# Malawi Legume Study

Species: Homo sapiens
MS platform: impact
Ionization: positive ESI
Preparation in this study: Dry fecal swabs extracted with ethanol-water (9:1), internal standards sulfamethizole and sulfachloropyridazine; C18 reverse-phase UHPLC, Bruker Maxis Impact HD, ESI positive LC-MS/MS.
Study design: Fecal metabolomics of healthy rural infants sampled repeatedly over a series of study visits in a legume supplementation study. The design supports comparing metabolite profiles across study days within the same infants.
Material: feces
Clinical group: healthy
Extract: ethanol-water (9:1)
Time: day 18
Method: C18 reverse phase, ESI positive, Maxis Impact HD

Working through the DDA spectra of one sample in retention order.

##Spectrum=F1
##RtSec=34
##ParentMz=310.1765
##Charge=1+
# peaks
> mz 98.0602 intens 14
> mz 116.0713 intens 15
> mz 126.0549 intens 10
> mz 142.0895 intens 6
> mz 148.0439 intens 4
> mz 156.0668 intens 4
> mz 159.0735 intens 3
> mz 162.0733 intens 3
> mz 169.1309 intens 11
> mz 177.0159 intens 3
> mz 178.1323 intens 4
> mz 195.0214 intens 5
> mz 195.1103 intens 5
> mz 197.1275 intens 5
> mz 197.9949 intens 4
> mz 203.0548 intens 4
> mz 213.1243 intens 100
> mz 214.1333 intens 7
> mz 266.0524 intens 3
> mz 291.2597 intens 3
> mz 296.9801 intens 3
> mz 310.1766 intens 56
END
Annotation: Likely formula C15H23N3O4 ([M+H]+, ion C15H24N3O4+).
Peak formulas, by exact mass: 98.0602 C5H8NO+ | 116.0713 C5H10NO2+ | 126.0549 C6H8NO2+ | 197.1275 C10H17N2O2+ | 213.1243 C10H17N2O3+ (C5H7NO lost) | 214.1333 C13H16N3+ (C2H8O4 lost) | 310.1766 C15H24N3O4+ (precursor)
Chance of each structure for C15H23N3O4 [M+H]+: Pro-Pro-Pro, O=C(O)C1CCCN1C(=O)C1CCCN1C(=O)C1CCCN1 0.30 | CC(O)C1C(=O)N2CCCC2C(=O)N2CCCC2C(=O)N1C (in silico) 0.05 | something else 0.65

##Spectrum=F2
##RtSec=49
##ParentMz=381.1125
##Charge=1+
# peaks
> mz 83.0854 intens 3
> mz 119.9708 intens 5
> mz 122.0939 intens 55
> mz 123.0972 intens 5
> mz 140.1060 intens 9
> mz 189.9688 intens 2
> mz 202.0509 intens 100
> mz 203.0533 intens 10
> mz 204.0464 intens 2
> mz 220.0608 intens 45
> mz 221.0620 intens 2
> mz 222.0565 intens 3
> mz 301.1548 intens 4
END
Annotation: Ion formula C12H26N2NaO6S2+; adduct and structure open. Class: Organic sulfuric acids and derivatives.
Peak formulas, by exact mass: 122.0939 C6H13NNa+ | 140.1060 C8H14NO+ | 220.0608 C6H15NNaO4S+

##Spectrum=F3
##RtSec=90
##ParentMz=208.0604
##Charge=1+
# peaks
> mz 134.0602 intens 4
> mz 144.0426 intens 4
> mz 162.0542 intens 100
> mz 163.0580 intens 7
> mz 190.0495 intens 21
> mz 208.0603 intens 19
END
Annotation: Ion formula C10H10NO4+; adduct and structure open.
Peak formulas, by exact mass: 134.0602 C8H8NO+ (C2H2O3 lost) | 162.0542 C9H8NO2+ (CH2O2 lost) | 190.0495 C10H8NO3+ (H2O lost) | 208.0603 C10H10NO4+ (precursor)

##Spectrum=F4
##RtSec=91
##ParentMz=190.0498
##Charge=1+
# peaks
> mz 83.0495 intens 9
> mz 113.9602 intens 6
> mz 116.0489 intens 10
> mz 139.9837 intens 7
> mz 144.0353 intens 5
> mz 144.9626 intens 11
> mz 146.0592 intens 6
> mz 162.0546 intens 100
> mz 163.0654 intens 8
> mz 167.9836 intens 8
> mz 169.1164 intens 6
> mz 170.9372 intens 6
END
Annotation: Likely formula C10H7NO3 ([M+H]+, ion C10H8NO3+).
Peak formulas, by exact mass: 116.0489 C8H6N+ (C2H2O3 lost) | 146.0592 C9H8NO+ (CO2 lost) | 162.0546 C9H8NO2+ (CO lost)
Chance of each structure for C10H7NO3 [M+H]+: Kynurenic acid, O=C(O)c1cc(=O)c2ccccc2[nH]1 0.23 | (4-oxo-1H-quinolin-2-yl) formate, O=COc1cc(=O)c2ccccc2[nH]1 0.05 | something else 0.72

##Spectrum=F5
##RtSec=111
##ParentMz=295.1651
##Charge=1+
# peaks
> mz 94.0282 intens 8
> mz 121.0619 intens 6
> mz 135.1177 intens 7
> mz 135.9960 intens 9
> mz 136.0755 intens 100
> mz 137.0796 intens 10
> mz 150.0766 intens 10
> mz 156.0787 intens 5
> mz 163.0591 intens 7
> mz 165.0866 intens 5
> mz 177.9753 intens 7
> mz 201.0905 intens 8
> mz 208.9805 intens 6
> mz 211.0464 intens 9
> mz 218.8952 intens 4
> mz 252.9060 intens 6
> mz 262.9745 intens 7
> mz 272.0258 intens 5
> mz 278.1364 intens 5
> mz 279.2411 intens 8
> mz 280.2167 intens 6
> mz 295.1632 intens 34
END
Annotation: Likely formula C15H22N2O4 ([M+H]+, ion C15H23N2O4+).
Peak formulas, by exact mass: 94.0282 C5H4NO+ | 135.1177 C10H15+ | 136.0755 C8H10NO+ | 150.0766 C5H12NO4+ | 165.0866 C5H13N2O4+ | 201.0905 C13H13O2+ (C2H10N2O2 lost) | 278.1364 C15H20NO4+ (NH3 lost) | 295.1632 C15H23N2O4+ (precursor)
